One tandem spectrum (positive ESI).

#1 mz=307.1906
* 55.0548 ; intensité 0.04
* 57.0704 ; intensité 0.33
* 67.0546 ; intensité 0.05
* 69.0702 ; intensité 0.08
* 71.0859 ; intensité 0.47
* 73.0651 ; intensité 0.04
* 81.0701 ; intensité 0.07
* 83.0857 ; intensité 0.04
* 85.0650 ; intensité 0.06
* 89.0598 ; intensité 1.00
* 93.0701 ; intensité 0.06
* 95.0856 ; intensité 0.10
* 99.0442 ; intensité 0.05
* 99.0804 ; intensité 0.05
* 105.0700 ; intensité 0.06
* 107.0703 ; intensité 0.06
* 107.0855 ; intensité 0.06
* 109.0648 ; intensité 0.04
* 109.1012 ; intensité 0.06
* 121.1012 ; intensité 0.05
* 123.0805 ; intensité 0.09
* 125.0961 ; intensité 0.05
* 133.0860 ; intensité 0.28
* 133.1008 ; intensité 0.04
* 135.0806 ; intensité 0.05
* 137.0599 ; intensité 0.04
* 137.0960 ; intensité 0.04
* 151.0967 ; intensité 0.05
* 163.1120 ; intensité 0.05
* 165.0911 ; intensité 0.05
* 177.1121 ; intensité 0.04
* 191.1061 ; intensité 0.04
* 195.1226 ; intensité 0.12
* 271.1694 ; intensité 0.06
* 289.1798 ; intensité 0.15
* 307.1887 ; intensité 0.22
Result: The ion is C18H27O4+. Retention time: 4.7 min.
Peak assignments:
307.1887 C18H27O4+ (precursor)
289.1798 C18H25O3+ (loss of H2O)
271.1694 C18H23O2+ (loss of 2 H2O)
191.1061 C12H15O2+ (loss of C6H12O2)
165.0911 C10H13O2+ (loss of C8H14O2)
163.1120 C11H15O+ (loss of C7H12O3)
151.0967 C6H15O4+ (loss of C12H12)
137.0960 C9H13O+ (loss of C9H14O3)
109.1012 C8H13+ (loss of C10H14O4)
109.0648 C7H9O+ (loss of C11H18O3)
107.0855 C8H11+
107.0703 C4H11O3+
105.0700 C8H9+
99.0804 C6H11O+
99.0442 C5H7O2+
95.0856 C7H11+
93.0701 C7H9+
85.0650 C5H9O+
81.0701 C6H9+
73.0651 C4H9O+
71.0859 C5H11+
69.0702 C5H9+
67.0546 C5H7+
57.0704 C4H9+

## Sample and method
Organism: Homo sapiens
Acquired on: Q Exactive
Method: C18 positive ESI, Q Exactive
Material: oral cavity
Clinical group: healthy
Extract: ethanol-water (9:1)
Title: Amerindians UrbanizationGradient
